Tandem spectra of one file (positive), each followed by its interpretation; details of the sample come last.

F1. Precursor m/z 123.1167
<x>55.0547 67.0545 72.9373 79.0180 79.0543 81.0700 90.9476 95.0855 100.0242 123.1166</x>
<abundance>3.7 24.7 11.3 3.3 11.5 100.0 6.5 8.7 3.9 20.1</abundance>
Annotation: Composition C9H15+; not identified further. tR 4.0 min.
Assigned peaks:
  m/z 67.0545 C5H7+ (loss of C4H8)
  m/z 79.0543 C6H7+ (loss of C3H8)
  m/z 81.0700 C6H9+ (loss of C3H6)
  m/z 95.0855 C7H11+ (loss of C2H4)
  m/z 123.1166 precursor

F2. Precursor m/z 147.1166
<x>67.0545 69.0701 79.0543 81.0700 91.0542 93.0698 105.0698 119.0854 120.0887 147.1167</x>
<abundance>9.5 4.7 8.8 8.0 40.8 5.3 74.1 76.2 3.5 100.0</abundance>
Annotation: Composition C11H15+; not identified further. tR 4.0 min.
Assigned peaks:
  m/z 67.0545 C5H7+ (loss of C6H8)
  m/z 69.0701 C5H9+ (loss of C6H6)
  m/z 79.0543 C6H7+ (loss of C5H8)
  m/z 81.0700 C6H9+ (loss of C5H6)
  m/z 91.0542 C7H7+ (loss of C4H8)
  m/z 93.0698 C7H9+ (loss of C4H6)
  m/z 105.0698 C8H9+ (loss of C3H6)
  m/z 119.0854 C9H11+ (loss of C2H4)
  m/z 147.1167 precursor

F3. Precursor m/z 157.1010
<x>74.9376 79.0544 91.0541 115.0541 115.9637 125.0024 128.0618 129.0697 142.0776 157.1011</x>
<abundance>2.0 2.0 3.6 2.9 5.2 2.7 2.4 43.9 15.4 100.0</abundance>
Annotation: Composition C12H13+; not identified further. tR 4.1 min.
Assigned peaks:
  m/z 79.0544 C6H7+ (loss of C6H6)
  m/z 91.0541 C7H7+ (loss of C5H6)
  m/z 115.0541 C9H7+ (loss of C3H6)
  m/z 129.0697 C10H9+ (loss of C2H4)
  m/z 142.0776 C11H10+•
  m/z 157.1011 precursor

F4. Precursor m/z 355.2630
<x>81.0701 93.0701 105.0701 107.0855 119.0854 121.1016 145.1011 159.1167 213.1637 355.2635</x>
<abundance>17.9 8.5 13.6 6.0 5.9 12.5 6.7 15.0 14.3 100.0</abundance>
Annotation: Composition C24H35O2+; not identified further. Likely class: Steroids and steroid derivatives. tR 4.1 min.
Assigned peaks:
  m/z 81.0701 C6H9+
  m/z 93.0701 C7H9+
  m/z 105.0701 C8H9+
  m/z 107.0855 C8H11+
  m/z 119.0854 C9H11+
  m/z 121.1016 C9H13+
  m/z 145.1011 C11H13+
  m/z 159.1167 C12H15+ (loss of C12H20O2)
  m/z 213.1637 C16H21+ (loss of C8H14O2)
  m/z 355.2635 precursor

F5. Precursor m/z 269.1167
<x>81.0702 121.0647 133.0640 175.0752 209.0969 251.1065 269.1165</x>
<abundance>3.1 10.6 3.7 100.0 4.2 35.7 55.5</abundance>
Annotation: Composition C17H17O3+; not identified further. tR 4.1 min.
Assigned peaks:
  m/z 121.0647 C8H9O+ (loss of C9H8O2)
  m/z 175.0752 C11H11O2+ (loss of C6H6O)
  m/z 251.1065 C17H15O2+ (loss of H2O)
  m/z 269.1165 precursor

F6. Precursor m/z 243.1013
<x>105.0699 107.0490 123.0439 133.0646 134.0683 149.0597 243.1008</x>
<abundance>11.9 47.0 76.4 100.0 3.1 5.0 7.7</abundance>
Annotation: Neutral formula C15H14O3 ([M+H]+); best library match Equol, SMILES c1cc(O)ccc1C1COc2cc(O)ccc2C1. Compound class: Isoflavonoids. tR 4.2 min.
Assigned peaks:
  m/z 105.0699 C8H9+ (loss of C7H6O3)
  m/z 107.0490 C7H7O+ hydroxybenzyl
  m/z 123.0439 C7H7O2+ (loss of C8H8O)
  m/z 133.0646 C9H9O+ (loss of C6H6O2)
  m/z 149.0597 C9H9O2+ (*C1COc2cc(O)ccc2C1)
  m/z 243.1008 precursor

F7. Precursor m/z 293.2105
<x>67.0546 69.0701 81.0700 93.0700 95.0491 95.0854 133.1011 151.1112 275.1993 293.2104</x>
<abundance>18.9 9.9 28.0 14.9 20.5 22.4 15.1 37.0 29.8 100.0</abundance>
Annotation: Composition C18H29O3+; not identified further. Likely class: Fatty Acyls. tR 4.2 min.
Assigned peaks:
  m/z 67.0546 C5H7+
  m/z 69.0701 C5H9+
  m/z 81.0700 C6H9+
  m/z 93.0700 C7H9+
  m/z 95.0491 C6H7O+ (loss of C12H22O2)
  m/z 95.0854 C7H11+ (loss of C11H18O3)
  m/z 133.1011 C10H13+ (loss of C8H16O3)
  m/z 151.1112 C10H15O+ (loss of C8H14O2)
  m/z 275.1993 C18H27O2+ (loss of H2O)
  m/z 293.2104 precursor

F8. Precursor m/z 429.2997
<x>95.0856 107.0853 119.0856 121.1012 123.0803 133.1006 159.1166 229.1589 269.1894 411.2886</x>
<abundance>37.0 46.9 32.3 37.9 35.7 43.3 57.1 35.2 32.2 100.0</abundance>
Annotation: Composition C27H41O4+; not identified further. tR 4.2 min.
Assigned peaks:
  m/z 95.0856 C7H11+
  m/z 107.0853 C8H11+
  m/z 119.0856 C9H11+
  m/z 121.1012 C9H13+
  m/z 123.0803 C8H11O+
  m/z 133.1006 C10H13+
  m/z 159.1166 C12H15+
  m/z 229.1589 C16H21O+
  m/z 269.1894 C19H25O+ (loss of C8H16O3)
  m/z 411.2886 C27H39O3+ (loss of H2O)

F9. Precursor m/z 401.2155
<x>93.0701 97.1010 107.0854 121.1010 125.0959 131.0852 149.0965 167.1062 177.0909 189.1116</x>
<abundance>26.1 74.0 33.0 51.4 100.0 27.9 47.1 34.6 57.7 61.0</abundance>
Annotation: Likely formula C20H32O8 ([M+H]+, ion C20H33O8+). tR 4.2 min.
Assigned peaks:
  m/z 93.0701 C7H9+
  m/z 97.1010 C7H13+
  m/z 107.0854 C8H11+
  m/z 121.1010 C9H13+
  m/z 125.0959 C8H13O+
  m/z 131.0852 C10H11+
  m/z 149.0965 C10H13O+
  m/z 167.1062 C10H15O2+
  m/z 177.0909 C11H13O2+
  m/z 189.1116 C9H17O4+

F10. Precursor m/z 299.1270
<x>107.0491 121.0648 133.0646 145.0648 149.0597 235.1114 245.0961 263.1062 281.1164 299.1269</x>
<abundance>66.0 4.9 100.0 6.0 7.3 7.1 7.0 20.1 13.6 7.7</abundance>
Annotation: [M+H]+, C18H18O4, O=C1OCC(Cc2cccc(O)c2)C1Cc1cccc(O)c1, Enterolactone [level 2]. Belongs to Furanoid lignans. tR 4.3 min.
Assigned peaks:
  m/z 107.0491 C7H7O+ (*Cc1cccc(O)c1)
  m/z 121.0648 C8H9O+ (loss of C10H10O3)
  m/z 133.0646 C9H9O+ (loss of C9H10O3)
  m/z 145.0648 C10H9O+ (loss of C8H10O3)
  m/z 149.0597 C9H9O2+ (loss of C9H10O2)
  m/z 235.1114 C17H15O+ (loss of CH2O2 + H2O)
  m/z 245.0961 C18H13O+ (loss of 3 H2O)
  m/z 263.1062 C18H15O2+ (loss of 2 H2O)
  m/z 281.1164 C18H17O3+ (loss of H2O)
  m/z 299.1269 precursor

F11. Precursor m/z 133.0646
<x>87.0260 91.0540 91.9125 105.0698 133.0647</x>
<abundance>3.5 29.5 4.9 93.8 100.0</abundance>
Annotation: Composition C9H9O+; not identified further. tR 4.3 min.
Assigned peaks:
  m/z 91.0540 C7H7+ (loss of C2H2O)
  m/z 105.0698 C8H9+ (loss of CO)
  m/z 133.0647 precursor

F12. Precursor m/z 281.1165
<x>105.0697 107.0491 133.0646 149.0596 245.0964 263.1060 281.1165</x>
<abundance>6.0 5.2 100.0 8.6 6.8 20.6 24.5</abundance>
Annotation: Composition C18H17O3+; not identified further. Likely class: Furanoid lignans. tR 4.3 min.
Assigned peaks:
  m/z 105.0697 C8H9+ (loss of C10H8O3)
  m/z 107.0491 C7H7O+ (loss of C11H10O2)
  m/z 133.0646 C9H9O+ (loss of C9H8O2)
  m/z 149.0596 C9H9O2+ (loss of C9H8O)
  m/z 245.0964 C18H13O+ (loss of 2 H2O)
  m/z 263.1060 C18H15O2+ (loss of H2O)
  m/z 281.1165 precursor
Structure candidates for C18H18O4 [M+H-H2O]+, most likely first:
  Enterolactone, O=C1OCC(Cc2cccc(O)c2)C1Cc1cccc(O)c1 0.30
  none of these 0.70

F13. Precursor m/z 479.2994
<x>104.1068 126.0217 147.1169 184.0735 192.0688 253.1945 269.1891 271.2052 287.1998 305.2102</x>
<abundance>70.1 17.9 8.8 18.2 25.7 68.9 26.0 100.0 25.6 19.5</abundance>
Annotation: Likely formula C27H42O7 ([M+H]+, ion C27H43O7+). Likely class: Steroids and steroid derivatives. tR 4.3 min.
Assigned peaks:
  m/z 147.1169 C11H15+
  m/z 184.0735 C9H12O4+•
  m/z 253.1945 C19H25+
  m/z 269.1891 C19H25O+
  m/z 271.2052 C19H27O+
  m/z 287.1998 C19H27O2+ (loss of C8H16O5)
  m/z 305.2102 C19H29O3+ (loss of C8H14O4)

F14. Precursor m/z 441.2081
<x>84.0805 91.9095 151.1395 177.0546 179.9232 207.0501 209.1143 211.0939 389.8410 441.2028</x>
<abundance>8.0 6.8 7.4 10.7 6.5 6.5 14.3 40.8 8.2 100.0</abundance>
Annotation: Unknown. tR 4.3 min.

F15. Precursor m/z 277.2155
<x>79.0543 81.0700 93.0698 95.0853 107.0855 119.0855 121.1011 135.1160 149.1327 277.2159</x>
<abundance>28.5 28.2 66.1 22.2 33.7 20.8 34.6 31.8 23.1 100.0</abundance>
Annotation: Composition C18H29O2+; not identified further. tR 4.3 min.
Assigned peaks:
  m/z 79.0543 C6H7+ (loss of C12H22O2)
  m/z 81.0700 C6H9+ (loss of C12H20O2)
  m/z 93.0698 C7H9+ (loss of C11H20O2)
  m/z 95.0853 C7H11+ (loss of C11H18O2)
  m/z 107.0855 C8H11+ (loss of C10H18O2)
  m/z 119.0855 C9H11+ (loss of C9H18O2)
  m/z 121.1011 C9H13+ (loss of C9H16O2)
  m/z 135.1160 C10H15+ (loss of C8H14O2)
  m/z 149.1327 C11H17+ (loss of C7H12O2)
  m/z 277.2159 precursor

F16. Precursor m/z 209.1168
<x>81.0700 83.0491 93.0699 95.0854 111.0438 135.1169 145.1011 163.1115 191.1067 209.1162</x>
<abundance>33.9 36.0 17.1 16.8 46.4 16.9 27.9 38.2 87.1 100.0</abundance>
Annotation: Composition C12H17O3+; not identified further. tR 4.3 min.
Assigned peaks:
  m/z 81.0700 C6H9+ (loss of C6H8O3)
  m/z 83.0491 C5H7O+ (loss of C7H10O2)
  m/z 93.0699 C7H9+ (loss of C5H8O3)
  m/z 95.0854 C7H11+ (loss of C5H6O3)
  m/z 111.0438 C6H7O2+ (loss of C6H10O)
  m/z 135.1169 C10H15+ (loss of C2H2O3)
  m/z 145.1011 C11H13+ (loss of CH2O2 + H2O)
  m/z 163.1115 C11H15O+ (loss of CH2O2)
  m/z 191.1067 C12H15O2+ (loss of H2O)
  m/z 209.1162 precursor

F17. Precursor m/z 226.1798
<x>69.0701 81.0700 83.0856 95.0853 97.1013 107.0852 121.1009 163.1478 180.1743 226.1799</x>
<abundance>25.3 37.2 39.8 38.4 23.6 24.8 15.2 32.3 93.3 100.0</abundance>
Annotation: Composition C13H24NO2+; not identified further. tR 4.3 min.
Assigned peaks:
  m/z 69.0701 C5H9+ (loss of C8H15NO2)
  m/z 81.0700 C6H9+ (loss of C7H15NO2)
  m/z 83.0856 C6H11+ (loss of C7H13NO2)
  m/z 95.0853 C7H11+ (loss of C6H13NO2)
  m/z 97.1013 C7H13+ (loss of C6H11NO2)
  m/z 107.0852 C8H11+ (loss of C5H13NO2)
  m/z 121.1009 C9H13+ (loss of C4H11NO2)
  m/z 163.1478 C12H19+ (loss of CH5NO2)
  m/z 180.1743 C12H22N+ (loss of CH2O2)
  m/z 226.1799 precursor

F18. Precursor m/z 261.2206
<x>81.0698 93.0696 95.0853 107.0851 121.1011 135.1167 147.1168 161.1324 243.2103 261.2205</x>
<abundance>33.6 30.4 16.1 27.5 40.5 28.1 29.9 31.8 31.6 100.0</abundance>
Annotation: Composition C18H29O+; not identified further. tR 4.4 min.
Assigned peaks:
  m/z 81.0698 C6H9+ (loss of C12H20O)
  m/z 93.0696 C7H9+ (loss of C11H20O)
  m/z 95.0853 C7H11+ (loss of C11H18O)
  m/z 107.0851 C8H11+ (loss of C10H18O)
  m/z 121.1011 C9H13+ (loss of C9H16O)
  m/z 135.1167 C10H15+ (loss of C8H14O)
  m/z 147.1168 C11H15+ (loss of C7H14O)
  m/z 161.1324 C12H17+ (loss of C6H12O)
  m/z 243.2103 C18H27+ (loss of H2O)
  m/z 261.2205 precursor

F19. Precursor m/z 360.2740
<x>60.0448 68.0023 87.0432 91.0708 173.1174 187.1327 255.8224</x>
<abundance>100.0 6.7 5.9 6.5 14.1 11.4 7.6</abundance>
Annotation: Composition C19H38NO5+; not identified further. tR 4.4 min.
Assigned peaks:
  m/z 60.0448 C2H6NO+
  m/z 87.0432 C4H7O2+
  m/z 173.1174 C9H17O3+ (loss of C10H21NO2)
  m/z 187.1327 C10H19O3+ (loss of C9H19NO2)

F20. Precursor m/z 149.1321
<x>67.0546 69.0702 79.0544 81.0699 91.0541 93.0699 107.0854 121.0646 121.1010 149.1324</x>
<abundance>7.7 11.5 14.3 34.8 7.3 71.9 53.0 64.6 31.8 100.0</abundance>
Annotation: Composition C11H17+; not identified further. tR 4.4 min.
Assigned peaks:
  m/z 67.0546 C5H7+ (loss of C6H10)
  m/z 69.0702 C5H9+ (loss of C6H8)
  m/z 79.0544 C6H7+ (loss of C5H10)
  m/z 81.0699 C6H9+ (loss of C5H8)
  m/z 91.0541 C7H7+ (loss of C4H10)
  m/z 93.0699 C7H9+ (loss of C4H8)
  m/z 107.0854 C8H11+ (loss of C3H6)
  m/z 121.1010 C9H13+ (loss of C2H4)
  m/z 149.1324 precursor

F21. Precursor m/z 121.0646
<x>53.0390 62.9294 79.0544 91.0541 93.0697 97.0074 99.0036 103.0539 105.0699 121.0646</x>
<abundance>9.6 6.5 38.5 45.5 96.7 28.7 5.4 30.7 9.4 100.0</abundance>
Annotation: Composition C8H9O+; not identified further. tR 4.4 min.
Assigned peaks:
  m/z 53.0390 C4H5+ (loss of C4H4O)
  m/z 79.0544 C6H7+ (loss of C2H2O)
  m/z 91.0541 C7H7+ (loss of CH2O)
  m/z 93.0697 C7H9+ (loss of CO)
  m/z 103.0539 C8H7+ (loss of H2O)
  m/z 121.0646 precursor

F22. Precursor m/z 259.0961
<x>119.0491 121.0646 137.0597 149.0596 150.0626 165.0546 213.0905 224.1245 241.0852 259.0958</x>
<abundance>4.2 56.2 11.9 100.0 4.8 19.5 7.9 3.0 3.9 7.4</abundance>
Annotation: Composition C15H15O4+; not identified further. Likely class: Stilbenes. tR 4.5 min.
Assigned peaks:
  m/z 119.0491 C8H7O+ (loss of C7H8O3)
  m/z 121.0646 C8H9O+ (loss of C7H6O3)
  m/z 137.0597 C8H9O2+ (loss of C7H6O2)
  m/z 149.0596 C9H9O2+ (loss of C6H6O2)
  m/z 165.0546 C9H9O3+ (loss of C6H6O)
  m/z 213.0905 C14H13O2+ (loss of CH2O2)
  m/z 259.0958 precursor

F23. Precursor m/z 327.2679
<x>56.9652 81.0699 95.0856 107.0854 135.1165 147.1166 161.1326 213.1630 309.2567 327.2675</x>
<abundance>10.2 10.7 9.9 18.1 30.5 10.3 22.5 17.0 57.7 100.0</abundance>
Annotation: Composition C23H35O+; not identified further. Likely class: Steroids and steroid derivatives. tR 4.5 min.
Assigned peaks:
  m/z 81.0699 C6H9+
  m/z 95.0856 C7H11+
  m/z 107.0854 C8H11+
  m/z 135.1165 C10H15+ (loss of C13H20O)
  m/z 147.1166 C11H15+ (loss of C12H20O)
  m/z 161.1326 C12H17+ (loss of C11H18O)
  m/z 213.1630 C16H21+ (loss of C7H14O)
  m/z 309.2567 C23H33+ (loss of H2O)
  m/z 327.2675 precursor

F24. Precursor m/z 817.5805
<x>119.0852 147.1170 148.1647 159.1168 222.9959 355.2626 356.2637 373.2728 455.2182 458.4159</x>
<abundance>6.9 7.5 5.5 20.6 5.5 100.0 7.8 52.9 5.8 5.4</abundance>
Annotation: Composition C48H81O10+; not identified further. Likely class: Steroids and steroid derivatives. tR 4.5 min.
Assigned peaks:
  m/z 119.0852 C9H11+
  m/z 147.1170 C11H15+
  m/z 159.1168 C12H15+
  m/z 355.2626 C24H35O2+
  m/z 373.2728 C24H37O3+
Structure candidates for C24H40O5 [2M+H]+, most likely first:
  Muricholic acid, CC(CCC(=O)O)C1CCC2C3C(O)C(O)C4CC(O)CCC4(C)C3CCC12C 0.30
  3a,4b,7a-trihydroxy-5b-cholanoic acid, CC(CCC(=O)O)C1CCC2C3C(O)CC4C(O)C(O)CCC4(C)C3CCC12C 0.03
  none of these 0.67

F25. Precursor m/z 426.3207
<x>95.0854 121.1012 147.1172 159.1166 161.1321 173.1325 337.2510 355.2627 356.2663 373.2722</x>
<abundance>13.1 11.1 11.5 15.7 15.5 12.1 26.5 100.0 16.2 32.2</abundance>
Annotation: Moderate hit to cholic acid, CC(CCC(=O)O)C1CCC2C3C(O)CC4CC(O)CCC4(C)C3CC(O)C12C; C24H40O5 as [M+NH4]+. The formula is firmer than the structure. Belongs to Lipids and lipid-like molecules > Steroids and steroid derivatives. tR 4.5 min.
Assigned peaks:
  m/z 95.0854 C7H11+
  m/z 121.1012 C9H13+
  m/z 147.1172 C11H15+
  m/z 159.1166 C12H15+
  m/z 161.1321 C12H17+
  m/z 173.1325 C13H17+
  m/z 337.2510 C24H33O+ (loss of H11NO4)
  m/z 355.2627 C24H35O2+ (loss of H9NO3)
  m/z 373.2722 C24H37O3+ (loss of 2 H2O + NH3)

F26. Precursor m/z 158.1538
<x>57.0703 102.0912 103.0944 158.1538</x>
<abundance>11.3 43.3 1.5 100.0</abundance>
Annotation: Likely formula C9H19NO ([M+H]+, ion C9H20NO+). tR 4.6 min.
Assigned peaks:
  m/z 57.0703 C4H9+ (loss of C5H11NO)
  m/z 102.0912 C5H12NO+ (loss of C4H8)
  m/z 158.1538 precursor

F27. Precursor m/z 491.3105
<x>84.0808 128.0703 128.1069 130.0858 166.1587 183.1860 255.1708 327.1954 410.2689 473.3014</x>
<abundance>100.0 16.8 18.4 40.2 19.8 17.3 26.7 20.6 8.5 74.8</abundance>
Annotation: Ion formula probably C27H43N2O6+. tR 4.6 min.
Assigned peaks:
  m/z 84.0808 C5H10N+
  m/z 128.0703 C6H10NO2+
  m/z 128.1069 C7H14NO+
  m/z 130.0858 C6H12NO2+
  m/z 166.1587 C11H20N+
  m/z 183.1860 C11H23N2+
  m/z 255.1708 C13H23N2O3+
  m/z 327.1954 C21H27O3+ (loss of C6H16N2O3)
  m/z 410.2689 C26H36NO3+ (loss of CH7NO3)
  m/z 473.3014 C27H41N2O5+ (loss of H2O)

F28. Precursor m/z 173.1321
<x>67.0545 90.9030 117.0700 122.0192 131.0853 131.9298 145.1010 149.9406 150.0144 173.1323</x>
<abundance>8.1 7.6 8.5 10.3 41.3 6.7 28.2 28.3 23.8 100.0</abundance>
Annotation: Composition C13H17+; not identified further. tR 4.7 min.
Assigned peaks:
  m/z 67.0545 C5H7+ (loss of C8H10)
  m/z 117.0700 C9H9+ (loss of C4H8)
  m/z 131.0853 C10H11+ (loss of C3H6)
  m/z 145.1010 C11H13+ (loss of C2H4)
  m/z 173.1323 precursor

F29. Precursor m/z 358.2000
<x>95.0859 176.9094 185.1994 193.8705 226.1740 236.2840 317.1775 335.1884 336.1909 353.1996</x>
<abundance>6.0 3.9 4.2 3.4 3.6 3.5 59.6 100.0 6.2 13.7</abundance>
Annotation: Unknown. tR 4.7 min.

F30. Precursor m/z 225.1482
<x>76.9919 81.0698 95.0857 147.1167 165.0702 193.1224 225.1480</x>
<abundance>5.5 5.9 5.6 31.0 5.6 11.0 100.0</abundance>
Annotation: Composition C13H21O3+; not identified further. tR 4.8 min.
Assigned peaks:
  m/z 81.0698 C6H9+ (loss of C7H12O3)
  m/z 95.0857 C7H11+ (loss of C6H10O3)
  m/z 147.1167 C11H15+ (loss of C2H6O3)
  m/z 193.1224 C12H17O2+ (loss of CH4O)
  m/z 225.1480 precursor

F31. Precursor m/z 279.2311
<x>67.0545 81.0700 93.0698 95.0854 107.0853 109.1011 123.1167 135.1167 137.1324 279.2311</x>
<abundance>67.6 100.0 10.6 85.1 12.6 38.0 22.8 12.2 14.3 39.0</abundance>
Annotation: Composition C18H31O2+; not identified further. Likely class: Fatty Acyls. tR 4.8 min.
Assigned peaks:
  m/z 67.0545 C5H7+
  m/z 81.0700 C6H9+ (loss of C12H22O2)
  m/z 93.0698 C7H9+ (loss of C11H22O2)
  m/z 95.0854 C7H11+ (loss of C11H20O2)
  m/z 107.0853 C8H11+ (loss of C10H20O2)
  m/z 109.1011 C8H13+ (loss of C10H18O2)
  m/z 123.1167 C9H15+ (loss of C9H16O2)
  m/z 135.1167 C10H15+ (loss of C8H16O2)
  m/z 137.1324 C10H17+ (loss of C8H14O2)
  m/z 279.2311 precursor

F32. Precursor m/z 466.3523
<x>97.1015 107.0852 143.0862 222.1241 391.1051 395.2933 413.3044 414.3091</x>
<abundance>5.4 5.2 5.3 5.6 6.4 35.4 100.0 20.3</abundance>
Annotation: Likely formula C27H44O5 ([M+NH4]+, ion C27H48NO5+). Likely class: Steroids and steroid derivatives. tR 4.9 min.
Assigned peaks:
  m/z 97.1015 C7H13+
  m/z 107.0852 C8H11+
  m/z 143.0862 C11H11+
  m/z 395.2933 C27H39O2+ (loss of H9NO3)
  m/z 413.3044 C27H41O3+ (loss of 2 H2O + NH3)
Structure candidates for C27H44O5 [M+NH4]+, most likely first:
  7beta,12alpha-Dihydroxy-3-oxo-5beta-cholestan-26-oic acid, CC(CCCC(C)C1CCC2C3C(O)CC4CC(=O)CCC4(C)C3CC(O)C12C)C(=O)O 0.14
  none of these 0.86

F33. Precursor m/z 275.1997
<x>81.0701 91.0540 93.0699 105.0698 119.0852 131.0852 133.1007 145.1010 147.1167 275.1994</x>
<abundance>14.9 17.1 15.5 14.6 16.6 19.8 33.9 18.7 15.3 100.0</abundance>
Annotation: Composition C18H27O2+; not identified further. Likely class: Fatty Acyls. tR 4.9 min.
Assigned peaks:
  m/z 81.0701 C6H9+ (loss of C12H18O2)
  m/z 91.0540 C7H7+ (loss of C11H20O2)
  m/z 93.0699 C7H9+ (loss of C11H18O2)
  m/z 105.0698 C8H9+ (loss of C10H18O2)
  m/z 119.0852 C9H11+ (loss of C9H16O2)
  m/z 131.0852 C10H11+ (loss of C8H16O2)
  m/z 133.1007 C10H13+ (loss of C8H14O2)
  m/z 145.1010 C11H13+ (loss of C7H14O2)
  m/z 147.1167 C11H15+ (loss of C7H12O2)
  m/z 275.1994 precursor

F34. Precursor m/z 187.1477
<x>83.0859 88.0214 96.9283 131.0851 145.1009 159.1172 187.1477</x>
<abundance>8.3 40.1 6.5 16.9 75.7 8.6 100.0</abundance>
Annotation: Composition C14H19+; not identified further. Possibly formed in the source. tR 4.9 min.
Assigned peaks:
  m/z 83.0859 C6H11+ (loss of C8H8)
  m/z 131.0851 C10H11+ (loss of C4H8)
  m/z 145.1009 C11H13+ (loss of C3H6)
  m/z 159.1172 C12H15+ (loss of C2H4)
  m/z 187.1477 precursor

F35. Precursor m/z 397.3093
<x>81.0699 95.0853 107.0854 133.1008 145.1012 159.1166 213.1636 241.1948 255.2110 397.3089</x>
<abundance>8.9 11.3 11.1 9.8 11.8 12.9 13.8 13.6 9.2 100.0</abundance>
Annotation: Composition C27H41O2+; not identified further. Likely class: Steroids and steroid derivatives. tR 5.0 min.
Assigned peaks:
  m/z 81.0699 C6H9+
  m/z 95.0853 C7H11+
  m/z 107.0854 C8H11+
  m/z 133.1008 C10H13+
  m/z 145.1012 C11H13+
  m/z 159.1166 C12H15+
  m/z 213.1636 C16H21+ (loss of C11H20O2)
  m/z 241.1948 C18H25+ (loss of C9H16O2)
  m/z 255.2110 C19H27+ (loss of C8H14O2)
  m/z 397.3089 precursor

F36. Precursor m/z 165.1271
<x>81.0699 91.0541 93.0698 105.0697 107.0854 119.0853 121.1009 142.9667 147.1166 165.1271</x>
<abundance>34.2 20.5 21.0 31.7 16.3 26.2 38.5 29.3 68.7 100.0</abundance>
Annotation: Composition C11H17O+; not identified further. Likely class: Organooxygen compounds. Possibly formed in the source. tR 5.0 min.
Assigned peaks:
  m/z 81.0699 C6H9+ (loss of C5H8O)
  m/z 91.0541 C7H7+ (loss of C4H10O)
  m/z 93.0698 C7H9+ (loss of C4H8O)
  m/z 105.0697 C8H9+ (loss of C3H8O)
  m/z 107.0854 C8H11+ (loss of C3H6O)
  m/z 119.0853 C9H11+ (loss of C2H6O)
  m/z 121.1009 C9H13+ (loss of C2H4O)
  m/z 147.1166 C11H15+ (loss of H2O)
  m/z 165.1271 precursor

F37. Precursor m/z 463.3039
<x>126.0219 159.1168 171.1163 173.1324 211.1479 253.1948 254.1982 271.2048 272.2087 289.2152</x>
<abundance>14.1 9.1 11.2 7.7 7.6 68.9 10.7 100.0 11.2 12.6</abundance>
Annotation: Likely formula C27H42O6 ([M+H]+, ion C27H43O6+). tR 5.1 min.
Assigned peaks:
  m/z 159.1168 C12H15+
  m/z 171.1163 C13H15+
  m/z 173.1324 C13H17+
  m/z 211.1479 C16H19+
  m/z 253.1948 C19H25+
  m/z 271.2048 C19H27O+ (loss of C8H16O5)
  m/z 289.2152 C19H29O2+ (loss of C8H14O4)

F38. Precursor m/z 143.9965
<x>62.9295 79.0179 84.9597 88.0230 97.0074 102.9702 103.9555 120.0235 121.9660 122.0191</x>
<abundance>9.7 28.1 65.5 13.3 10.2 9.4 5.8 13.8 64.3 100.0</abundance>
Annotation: Unassigned. tR 5.1 min.

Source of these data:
Organism or sample type: Mus musculus
Acquired on: Q Exactive
Sample metadata: treatment: MV; latitude and longitude as deposited: 42.06 N, 87.67 W; time: pre sleep deprivation; material: stool; extract: methanol-water (1:1); sleep: sleep deprivation; method: C18 reverse phase, positive mode, Q Exactive; strain: C57BL/6N
Dataset: ONR Primary - Stool
Accession: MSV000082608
